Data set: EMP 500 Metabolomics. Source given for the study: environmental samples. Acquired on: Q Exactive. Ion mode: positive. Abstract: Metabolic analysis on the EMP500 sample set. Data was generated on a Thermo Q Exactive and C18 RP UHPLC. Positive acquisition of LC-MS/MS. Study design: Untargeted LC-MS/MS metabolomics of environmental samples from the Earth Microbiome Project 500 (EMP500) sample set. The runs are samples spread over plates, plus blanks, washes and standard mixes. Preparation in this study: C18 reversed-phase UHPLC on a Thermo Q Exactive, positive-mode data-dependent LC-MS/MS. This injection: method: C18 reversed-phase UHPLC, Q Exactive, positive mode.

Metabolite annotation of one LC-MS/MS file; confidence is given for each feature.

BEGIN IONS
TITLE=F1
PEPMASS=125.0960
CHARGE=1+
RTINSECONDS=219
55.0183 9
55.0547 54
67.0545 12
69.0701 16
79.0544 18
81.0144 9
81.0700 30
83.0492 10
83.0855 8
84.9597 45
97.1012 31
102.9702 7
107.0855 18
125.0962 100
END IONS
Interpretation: Ion formula C8H13O+; adduct and structure open. May be an in-source fragment.
Assigned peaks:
  55.0183 C3H3O+ loss of C5H10
  55.0547 C4H7+ loss of C4H6O
  67.0545 C5H7+ loss of C3H6O
  69.0701 C5H9+ loss of C3H4O
  79.0544 C6H7+ loss of C2H6O
  81.0700 C6H9+ loss of C2H4O
  83.0492 C5H7O+ loss of C3H6
  83.0855 C6H11+ loss of C2H2O
  97.1012 C7H13+ loss of CO
  107.0855 C8H11+ loss of H2O
  125.0962 precursor

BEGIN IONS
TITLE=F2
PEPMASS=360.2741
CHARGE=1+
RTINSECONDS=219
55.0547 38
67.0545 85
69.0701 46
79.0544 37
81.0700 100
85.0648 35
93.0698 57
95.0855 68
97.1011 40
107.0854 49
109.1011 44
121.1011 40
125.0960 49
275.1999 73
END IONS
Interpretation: Likely formula C19H34O5 ([M+NH4]+, ion C19H38NO5+). Likely class: Fatty Acyls.
Assigned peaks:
  55.0547 C4H7+
  67.0545 C5H7+
  69.0701 C5H9+
  79.0544 C6H7+
  81.0700 C6H9+
  85.0648 C5H9O+
  93.0698 C7H9+
  95.0855 C7H11+
  97.1011 C7H13+
  107.0854 C8H11+
  109.1011 C8H13+
  121.1011 C9H13+
  125.0960 C8H13O+
  275.1999 C18H27O2+ loss of CH11NO3

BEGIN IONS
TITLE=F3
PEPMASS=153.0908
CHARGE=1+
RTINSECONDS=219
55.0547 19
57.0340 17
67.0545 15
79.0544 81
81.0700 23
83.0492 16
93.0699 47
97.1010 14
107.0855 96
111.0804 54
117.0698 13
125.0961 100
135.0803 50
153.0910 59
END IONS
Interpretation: Ion formula C9H13O2+; adduct and structure open. May be an in-source fragment.
Assigned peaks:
  55.0547 C4H7+ loss of C5H6O2
  57.0340 C3H5O+ loss of C6H8O
  67.0545 C5H7+ loss of C4H6O2
  79.0544 C6H7+ loss of C3H6O2
  81.0700 C6H9+ loss of C3H4O2
  83.0492 C5H7O+ loss of C4H6O
  93.0699 C7H9+ loss of C2H4O2
  97.1010 C7H13+ loss of C2O2
  107.0855 C8H11+ loss of CH2O2
  111.0804 C7H11O+ loss of C2H2O
  117.0698 C9H9+ loss of 2 H2O
  125.0961 C8H13O+ loss of CO
  135.0803 C9H11O+ loss of H2O
  153.0910 precursor

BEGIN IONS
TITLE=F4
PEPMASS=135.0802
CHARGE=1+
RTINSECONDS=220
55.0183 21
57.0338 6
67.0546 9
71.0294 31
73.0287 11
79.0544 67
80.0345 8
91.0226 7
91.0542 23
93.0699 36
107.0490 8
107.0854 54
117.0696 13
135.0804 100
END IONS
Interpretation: Ion formula C9H11O+; adduct and structure open. May be an in-source fragment.
Assigned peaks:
  55.0183 C3H3O+ loss of C6H8
  57.0338 C3H5O+ loss of C6H6
  67.0546 C5H7+ loss of C4H4O
  79.0544 C6H7+ loss of C3H4O
  91.0542 C7H7+ loss of C2H4O
  93.0699 C7H9+ loss of C2H2O
  107.0490 C7H7O+ loss of C2H4
  107.0854 C8H11+ loss of CO
  117.0696 C9H9+ loss of H2O
  135.0804 precursor

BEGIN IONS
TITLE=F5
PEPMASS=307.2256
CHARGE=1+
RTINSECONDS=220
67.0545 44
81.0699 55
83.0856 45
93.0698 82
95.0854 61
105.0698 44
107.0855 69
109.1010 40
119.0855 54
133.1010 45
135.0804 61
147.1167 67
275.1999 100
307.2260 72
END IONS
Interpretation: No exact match. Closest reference: FA 18:3;O2 ([M+H-H2O]+ 293.2111), shifted by +14.0157 (+CH2). Ion formula C19H31O3+. The scaffold is a hypothesis.
Assigned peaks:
  67.0545 C5H7+
  81.0699 C6H9+
  83.0856 C6H11+
  93.0698 C7H9+
  95.0854 C7H11+
  105.0698 C8H9+
  107.0855 C8H11+
  109.1010 C8H13+
  119.0855 C9H11+
  133.1010 C10H13+
  135.0804 C9H11O+
  147.1167 C11H15+
  275.1999 C18H27O2+ loss of CH4O
  307.2260 precursor

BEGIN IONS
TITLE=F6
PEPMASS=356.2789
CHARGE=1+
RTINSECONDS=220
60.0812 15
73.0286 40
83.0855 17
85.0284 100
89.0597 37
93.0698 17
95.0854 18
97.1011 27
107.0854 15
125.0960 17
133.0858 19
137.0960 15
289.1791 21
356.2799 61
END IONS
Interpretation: Lipid: CAR 13:1 (C20H37NO4, [M+H]+).
Assigned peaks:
  60.0812 C3H10N+
  73.0286 C3H5O2+
  83.0855 C6H11+
  85.0284 C4H5O2+
  93.0698 C7H9+
  95.0854 C7H11+
  97.1011 C7H13+
  107.0854 C8H11+
  125.0960 C8H13O+
  137.0960 C9H13O+
  356.2799 precursor

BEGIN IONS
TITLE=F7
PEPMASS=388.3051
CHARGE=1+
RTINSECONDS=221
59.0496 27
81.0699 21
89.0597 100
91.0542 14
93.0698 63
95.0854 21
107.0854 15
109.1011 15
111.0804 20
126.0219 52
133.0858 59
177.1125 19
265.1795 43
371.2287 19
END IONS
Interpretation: Likely formula C21H38O5 ([M+NH4]+, ion C21H42NO5+).
Assigned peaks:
  59.0496 C3H7O+
  81.0699 C6H9+
  91.0542 C7H7+
  93.0698 C7H9+
  95.0854 C7H11+
  107.0854 C8H11+
  109.1011 C8H13+
  111.0804 C7H11O+

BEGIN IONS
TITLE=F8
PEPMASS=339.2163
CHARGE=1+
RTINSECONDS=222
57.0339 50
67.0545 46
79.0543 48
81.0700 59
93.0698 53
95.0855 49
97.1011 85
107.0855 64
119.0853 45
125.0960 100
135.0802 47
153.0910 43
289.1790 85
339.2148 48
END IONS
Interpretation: Ion formula C19H31O5+; adduct and structure open.
Assigned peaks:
  57.0339 C3H5O+
  67.0545 C5H7+
  79.0543 C6H7+
  81.0700 C6H9+
  93.0698 C7H9+
  95.0855 C7H11+
  97.1011 C7H13+
  107.0855 C8H11+
  119.0853 C9H11+
  125.0960 C8H13O+
  135.0802 C9H11O+
  153.0910 C9H13O2+
  289.1790 C18H25O3+ loss of CH6O2
  339.2148 precursor

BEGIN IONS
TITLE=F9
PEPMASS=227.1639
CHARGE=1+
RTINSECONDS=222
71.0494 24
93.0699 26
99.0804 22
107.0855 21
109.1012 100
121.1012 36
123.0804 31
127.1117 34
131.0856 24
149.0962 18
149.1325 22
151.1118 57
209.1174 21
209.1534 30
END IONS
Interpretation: Ion formula C13H23O3+; adduct and structure open.
Assigned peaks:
  71.0494 C4H7O+
  93.0699 C7H9+
  99.0804 C6H11O+
  107.0855 C8H11+
  109.1012 C8H13+
  121.1012 C9H13+
  123.0804 C8H11O+
  127.1117 C8H15O+
  131.0856 C10H11+ loss of C3H12O3
  149.0962 C10H13O+ loss of C3H10O2
  149.1325 C11H17+ loss of C2H6O3
  151.1118 C10H15O+ loss of C3H8O2
  209.1534 C13H21O2+ loss of H2O

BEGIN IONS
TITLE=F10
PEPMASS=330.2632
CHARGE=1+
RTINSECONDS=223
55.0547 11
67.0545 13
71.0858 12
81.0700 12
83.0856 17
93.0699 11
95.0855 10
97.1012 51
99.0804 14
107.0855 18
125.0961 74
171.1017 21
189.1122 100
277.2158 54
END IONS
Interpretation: Likely formula C18H32O4 ([M+NH4]+, ion C18H36NO4+).
Assigned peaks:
  55.0547 C4H7+
  67.0545 C5H7+
  71.0858 C5H11+
  81.0700 C6H9+
  83.0856 C6H11+
  93.0699 C7H9+
  95.0855 C7H11+
  97.1012 C7H13+
  99.0804 C6H11O+
  107.0855 C8H11+
  125.0961 C8H13O+
  171.1017 C9H15O3+
  189.1122 C9H17O4+
  277.2158 C18H29O2+ loss of 2 H2O + NH3

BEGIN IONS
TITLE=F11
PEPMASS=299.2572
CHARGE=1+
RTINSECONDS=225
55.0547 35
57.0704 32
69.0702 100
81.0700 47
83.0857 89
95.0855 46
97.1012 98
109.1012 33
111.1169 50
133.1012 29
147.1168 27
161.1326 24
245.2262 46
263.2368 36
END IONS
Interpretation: Ion formula C18H35O3+; adduct and structure open.
Assigned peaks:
  55.0547 C4H7+
  57.0704 C4H9+
  69.0702 C5H9+
  81.0700 C6H9+
  83.0857 C6H11+
  95.0855 C7H11+
  97.1012 C7H13+
  109.1012 C8H13+
  111.1169 C8H15+
  133.1012 C10H13+
  147.1168 C11H15+
  161.1326 C12H17+
  245.2262 C18H29+ loss of 3 H2O
  263.2368 C18H31O+ loss of 2 H2O

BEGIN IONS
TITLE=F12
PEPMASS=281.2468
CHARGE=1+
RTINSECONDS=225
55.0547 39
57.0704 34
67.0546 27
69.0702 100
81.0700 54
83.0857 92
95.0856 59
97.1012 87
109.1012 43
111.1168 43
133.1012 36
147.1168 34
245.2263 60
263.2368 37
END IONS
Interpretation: Ion formula C18H33O2+; adduct and structure open.
Assigned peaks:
  55.0547 C4H7+
  57.0704 C4H9+
  67.0546 C5H7+
  69.0702 C5H9+
  81.0700 C6H9+
  83.0857 C6H11+
  95.0856 C7H11+
  97.1012 C7H13+
  109.1012 C8H13+
  111.1168 C8H15+
  133.1012 C10H13+
  147.1168 C11H15+
  245.2263 C18H29+ loss of 2 H2O
  263.2368 C18H31O+ loss of H2O

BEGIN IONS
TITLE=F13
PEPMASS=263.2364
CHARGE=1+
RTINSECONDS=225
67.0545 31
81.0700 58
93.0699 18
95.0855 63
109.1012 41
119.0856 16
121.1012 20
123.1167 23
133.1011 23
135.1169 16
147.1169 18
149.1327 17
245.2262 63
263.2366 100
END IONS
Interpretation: Ion formula C18H31O+; adduct and structure open. Possibly an in-source product of F11.
Assigned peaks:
  67.0545 C5H7+
  81.0700 C6H9+
  93.0699 C7H9+
  95.0855 C7H11+
  109.1012 C8H13+
  119.0856 C9H11+
  121.1012 C9H13+
  123.1167 C9H15+
  133.1011 C10H13+
  135.1169 C10H15+
  147.1169 C11H15+
  149.1327 C11H17+
  245.2262 C18H29+ loss of H2O
  263.2366 precursor

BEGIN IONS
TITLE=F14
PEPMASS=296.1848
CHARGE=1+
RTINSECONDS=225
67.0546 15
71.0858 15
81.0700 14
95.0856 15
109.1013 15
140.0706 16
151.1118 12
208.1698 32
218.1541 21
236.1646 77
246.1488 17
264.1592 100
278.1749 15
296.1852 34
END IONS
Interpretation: Likely formula C16H25NO4 ([M+H]+, ion C16H26NO4+).
Assigned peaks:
  67.0546 C5H7+
  71.0858 C5H11+
  81.0700 C6H9+
  95.0856 C7H11+
  109.1013 C8H13+
  140.0706 C7H10NO2+
  151.1118 C10H15O+
  208.1698 C13H22NO+ loss of C3H4O3
  218.1541 C14H20NO+ loss of C2H6O3
  236.1646 C14H22NO2+ loss of C2H4O2
  246.1488 C15H20NO2+ loss of CH6O2
  264.1592 C15H22NO3+ loss of CH4O
  278.1749 C16H24NO3+ loss of H2O
  296.1852 precursor

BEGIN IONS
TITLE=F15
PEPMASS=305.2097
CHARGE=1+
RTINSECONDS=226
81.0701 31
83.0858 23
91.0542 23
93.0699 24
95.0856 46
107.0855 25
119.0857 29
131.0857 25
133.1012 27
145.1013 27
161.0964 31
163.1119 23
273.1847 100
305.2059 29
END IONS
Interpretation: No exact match. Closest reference: FA 18:3;O2 ([M+H-H2O]+ 293.2111), shifted by +12.0000 (+C). That gives C19H29O3+. The link is tentative.
Assigned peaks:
  81.0701 C6H9+
  83.0858 C6H11+
  91.0542 C7H7+
  93.0699 C7H9+
  95.0856 C7H11+
  107.0855 C8H11+
  119.0857 C9H11+
  131.0857 C10H11+
  133.1012 C10H13+
  145.1013 C11H13+
  161.0964 C11H13O+
  163.1119 C11H15O+

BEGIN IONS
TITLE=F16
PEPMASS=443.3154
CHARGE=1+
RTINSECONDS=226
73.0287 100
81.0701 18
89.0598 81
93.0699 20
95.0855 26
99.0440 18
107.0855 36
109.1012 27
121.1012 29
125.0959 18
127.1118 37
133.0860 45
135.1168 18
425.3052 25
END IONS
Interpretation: Ion formula C28H43O4+; adduct and structure open.
Assigned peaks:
  73.0287 C3H5O2+
  81.0701 C6H9+
  93.0699 C7H9+
  95.0855 C7H11+
  99.0440 C5H7O2+
  107.0855 C8H11+
  109.1012 C8H13+
  121.1012 C9H13+
  125.0959 C8H13O+
  127.1118 C8H15O+
  135.1168 C10H15+
  425.3052 C28H41O3+ loss of H2O

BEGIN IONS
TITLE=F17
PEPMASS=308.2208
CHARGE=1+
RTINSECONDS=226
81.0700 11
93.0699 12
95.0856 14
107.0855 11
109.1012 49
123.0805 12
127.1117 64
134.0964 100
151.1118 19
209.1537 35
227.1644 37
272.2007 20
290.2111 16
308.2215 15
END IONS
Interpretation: Ion formula C18H30NO3+; adduct and structure open.
Assigned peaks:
  81.0700 C6H9+
  93.0699 C7H9+
  95.0856 C7H11+
  107.0855 C8H11+
  109.1012 C8H13+
  123.0805 C8H11O+
  127.1117 C8H15O+
  134.0964 C9H12N+
  151.1118 C10H15O+
  209.1537 C13H21O2+ loss of C5H9NO
  227.1644 C13H23O3+ loss of C5H7N
  272.2007 C18H26NO+ loss of 2 H2O
  290.2111 C18H28NO2+ loss of H2O
  308.2215 precursor

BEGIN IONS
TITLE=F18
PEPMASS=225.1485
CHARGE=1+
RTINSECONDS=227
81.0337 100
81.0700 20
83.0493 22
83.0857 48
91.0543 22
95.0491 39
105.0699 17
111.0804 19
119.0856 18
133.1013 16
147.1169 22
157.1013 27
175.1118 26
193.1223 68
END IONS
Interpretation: Ion formula C13H21O3+; adduct and structure open.
Assigned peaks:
  81.0337 C5H5O+
  81.0700 C6H9+
  83.0493 C5H7O+
  83.0857 C6H11+
  91.0543 C7H7+
  95.0491 C6H7O+
  105.0699 C8H9+
  111.0804 C7H11O+
  119.0856 C9H11+
  133.1013 C10H13+ loss of C3H8O3
  147.1169 C11H15+ loss of C2H6O3
  157.1013 C12H13+ loss of CH8O3
  175.1118 C12H15O+ loss of CH6O2
  193.1223 C12H17O2+ loss of CH4O

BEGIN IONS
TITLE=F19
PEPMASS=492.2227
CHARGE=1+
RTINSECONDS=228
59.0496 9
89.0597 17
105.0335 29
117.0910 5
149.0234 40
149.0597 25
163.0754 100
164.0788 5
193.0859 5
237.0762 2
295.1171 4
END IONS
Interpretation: Likely formula C25H30O9 ([M+NH4]+, ion C25H34NO9+).
Assigned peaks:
  59.0496 C3H7O+
  89.0597 C4H9O2+
  105.0335 C7H5O+
  117.0910 C6H13O2+
  149.0234 C8H5O3+
  149.0597 C9H9O2+
  163.0754 C10H11O2+
  193.0859 C11H13O3+

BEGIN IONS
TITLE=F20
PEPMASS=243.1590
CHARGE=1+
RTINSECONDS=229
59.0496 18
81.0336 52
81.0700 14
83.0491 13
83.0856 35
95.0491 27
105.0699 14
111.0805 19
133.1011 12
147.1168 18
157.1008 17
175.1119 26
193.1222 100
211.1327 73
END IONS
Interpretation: Likely formula C13H22O4 ([M+H]+, ion C13H23O4+).
Assigned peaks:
  59.0496 C3H7O+
  81.0336 C5H5O+
  81.0700 C6H9+
  83.0491 C5H7O+
  83.0856 C6H11+
  95.0491 C6H7O+
  105.0699 C8H9+
  111.0805 C7H11O+
  133.1011 C10H13+
  147.1168 C11H15+ loss of C2H8O4
  157.1008 C12H13+ loss of CH10O4
  175.1119 C12H15O+ loss of CH8O3
  193.1222 C12H17O2+ loss of CH6O2
  211.1327 C12H19O3+ loss of CH4O

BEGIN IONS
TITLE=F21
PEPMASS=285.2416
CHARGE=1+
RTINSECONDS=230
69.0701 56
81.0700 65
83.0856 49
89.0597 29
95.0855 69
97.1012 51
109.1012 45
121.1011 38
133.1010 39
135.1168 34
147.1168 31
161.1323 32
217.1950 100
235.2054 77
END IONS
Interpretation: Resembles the [M+H]+ spectrum of Methyl 12-hydroxyoctadecanoate (CCCCCCC(O)CCCCCCCCCCC(=O)OC, m/z 315.2894); the precursor differs by -C2H6. So [M+H]+ of C17H32O3. The formula is firmer than the structure.
Assigned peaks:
  69.0701 C5H9+
  81.0700 C6H9+
  83.0856 C6H11+
  95.0855 C7H11+
  97.1012 C7H13+
  109.1012 C8H13+
  121.1011 C9H13+
  133.1010 C10H13+
  135.1168 C10H15+
  147.1168 C11H15+
  217.1950 C16H25+ loss of CH8O3
  235.2054 C16H27O+ loss of CH6O2

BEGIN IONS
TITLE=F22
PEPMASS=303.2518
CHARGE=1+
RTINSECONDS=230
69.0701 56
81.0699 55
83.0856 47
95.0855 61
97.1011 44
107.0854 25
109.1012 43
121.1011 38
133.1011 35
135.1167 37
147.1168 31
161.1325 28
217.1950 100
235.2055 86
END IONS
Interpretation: Level 3: related to the [M+H]+ ion of Nephrosteranic acid, CCCCCCCCCCCC1OC(=O)C(C)C1C(=O)O, with +H4 (+4.0313 Da). So [M+H]+ of C17H34O4. The scaffold is a hypothesis.
Assigned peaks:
  69.0701 C5H9+
  81.0699 C6H9+
  83.0856 C6H11+
  95.0855 C7H11+
  97.1011 C7H13+
  107.0854 C8H11+
  109.1012 C8H13+
  121.1011 C9H13+
  133.1011 C10H13+
  135.1167 C10H15+
  147.1168 C11H15+
  161.1325 C12H17+
  217.1950 C16H25+ loss of CH10O4
  235.2055 C16H27O+ loss of CH8O3

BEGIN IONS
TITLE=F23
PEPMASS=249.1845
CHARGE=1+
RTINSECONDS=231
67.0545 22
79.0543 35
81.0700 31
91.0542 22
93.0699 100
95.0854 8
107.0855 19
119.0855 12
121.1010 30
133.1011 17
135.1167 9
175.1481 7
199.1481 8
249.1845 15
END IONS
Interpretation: Ion formula C16H25O2+; adduct and structure open.
Assigned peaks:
  67.0545 C5H7+
  79.0543 C6H7+
  81.0700 C6H9+
  91.0542 C7H7+
  93.0699 C7H9+
  95.0854 C7H11+
  107.0855 C8H11+
  119.0855 C9H11+
  121.1010 C9H13+
  133.1011 C10H13+
  135.1167 C10H15+
  175.1481 C13H19+ loss of C3H6O2
  199.1481 C15H19+ loss of CH6O2
  249.1845 precursor

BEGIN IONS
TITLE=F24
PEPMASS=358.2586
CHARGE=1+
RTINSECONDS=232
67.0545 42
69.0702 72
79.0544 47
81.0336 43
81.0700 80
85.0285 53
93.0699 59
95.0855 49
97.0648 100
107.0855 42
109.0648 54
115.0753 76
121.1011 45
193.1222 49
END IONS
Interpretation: Likely formula C19H32O5 ([M+NH4]+, ion C19H36NO5+).
Assigned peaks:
  67.0545 C5H7+
  69.0702 C5H9+
  79.0544 C6H7+
  81.0336 C5H5O+
  81.0700 C6H9+
  85.0285 C4H5O2+
  93.0699 C7H9+
  95.0855 C7H11+
  97.0648 C6H9O+
  107.0855 C8H11+
  109.0648 C7H9O+
  115.0753 C6H11O2+
  121.1011 C9H13+
  193.1222 C12H17O2+

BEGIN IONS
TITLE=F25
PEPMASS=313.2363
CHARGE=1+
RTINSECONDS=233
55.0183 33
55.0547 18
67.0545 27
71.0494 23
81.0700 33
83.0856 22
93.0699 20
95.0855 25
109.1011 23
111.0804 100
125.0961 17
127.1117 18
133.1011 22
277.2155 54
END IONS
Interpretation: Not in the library, but it fragments like FA 18:2;O offset by +15.9949 = +O. Formula C18H32O4, [M+H]+. The formula is firmer than the structure.
Assigned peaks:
  55.0183 C3H3O+
  55.0547 C4H7+
  67.0545 C5H7+
  71.0494 C4H7O+
  81.0700 C6H9+
  83.0856 C6H11+
  93.0699 C7H9+
  95.0855 C7H11+
  109.1011 C8H13+
  111.0804 C7H11O+
  125.0961 C8H13O+
  127.1117 C8H15O+
  133.1011 C10H13+
  277.2155 C18H29O2+ loss of 2 H2O

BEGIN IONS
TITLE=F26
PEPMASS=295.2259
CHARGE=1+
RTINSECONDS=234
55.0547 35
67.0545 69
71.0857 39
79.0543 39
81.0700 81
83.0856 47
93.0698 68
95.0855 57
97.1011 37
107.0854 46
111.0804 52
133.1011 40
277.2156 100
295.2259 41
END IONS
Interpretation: Ion formula C18H31O3+; adduct and structure open.
Assigned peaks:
  55.0547 C4H7+
  67.0545 C5H7+
  71.0857 C5H11+
  79.0543 C6H7+
  81.0700 C6H9+
  83.0856 C6H11+
  93.0698 C7H9+
  95.0855 C7H11+
  97.1011 C7H13+
  107.0854 C8H11+
  111.0804 C7H11O+
  133.1011 C10H13+
  277.2156 C18H29O2+ loss of H2O
  295.2259 precursor

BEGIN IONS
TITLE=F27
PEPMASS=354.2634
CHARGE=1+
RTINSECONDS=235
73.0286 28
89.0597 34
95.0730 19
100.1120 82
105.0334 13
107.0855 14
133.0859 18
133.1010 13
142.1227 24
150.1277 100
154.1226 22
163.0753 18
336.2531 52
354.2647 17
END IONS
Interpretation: Ion formula C20H36NO4+; adduct and structure open.
Assigned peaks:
  73.0286 C3H5O2+
  100.1120 C6H14N+
  105.0334 C7H5O+
  107.0855 C8H11+
  133.1010 C10H13+
  142.1227 C8H16NO+
  150.1277 C10H16N+
  154.1226 C9H16NO+
  163.0753 C10H11O2+
  336.2531 C20H34NO3+ loss of H2O
  354.2647 precursor

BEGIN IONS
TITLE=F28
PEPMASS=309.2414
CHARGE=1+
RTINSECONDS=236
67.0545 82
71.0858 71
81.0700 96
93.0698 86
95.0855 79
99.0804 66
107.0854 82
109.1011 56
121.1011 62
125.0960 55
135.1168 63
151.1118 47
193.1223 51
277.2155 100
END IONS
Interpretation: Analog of FA 18:3;O; mass difference +14.0157, +CH2. Formula C19H32O3, [M+H]+. Likely change: one more CH2 (methylated form or homolog). The scaffold is a hypothesis.
Assigned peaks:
  67.0545 C5H7+
  71.0858 C5H11+
  81.0700 C6H9+
  93.0698 C7H9+
  95.0855 C7H11+
  99.0804 C6H11O+
  107.0854 C8H11+
  109.1011 C8H13+
  121.1011 C9H13+
  125.0960 C8H13O+
  135.1168 C10H15+
  151.1118 C10H15O+
  277.2155 C18H29O2+ loss of CH4O

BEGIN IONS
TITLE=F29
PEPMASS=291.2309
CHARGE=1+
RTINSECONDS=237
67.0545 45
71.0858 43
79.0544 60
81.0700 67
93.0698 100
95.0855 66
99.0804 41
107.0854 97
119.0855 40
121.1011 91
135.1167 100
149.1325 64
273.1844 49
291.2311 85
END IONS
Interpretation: Ion formula C19H31O2+; adduct and structure open.
Assigned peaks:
  67.0545 C5H7+
  71.0858 C5H11+
  79.0544 C6H7+
  81.0700 C6H9+
  93.0698 C7H9+
  95.0855 C7H11+
  99.0804 C6H11O+
  107.0854 C8H11+
  119.0855 C9H11+
  121.1011 C9H13+
  135.1167 C10H15+
  149.1325 C11H17+
  291.2311 precursor

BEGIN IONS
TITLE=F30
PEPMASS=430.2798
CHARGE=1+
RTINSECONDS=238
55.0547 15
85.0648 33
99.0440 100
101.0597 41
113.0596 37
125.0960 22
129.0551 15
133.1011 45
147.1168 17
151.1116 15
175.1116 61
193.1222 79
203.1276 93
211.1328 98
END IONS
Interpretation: Likely formula C22H36O7 ([M+NH4]+, ion C22H40NO7+).
Assigned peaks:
  55.0547 C4H7+
  85.0648 C5H9O+
  99.0440 C5H7O2+
  101.0597 C5H9O2+
  113.0596 C6H9O2+
  125.0960 C8H13O+
  129.0551 C6H9O3+
  133.1011 C10H13+
  147.1168 C11H15+
  151.1116 C10H15O+
  175.1116 C12H15O+
  193.1222 C12H17O2+
  203.1276 C10H19O4+
  211.1328 C12H19O3+
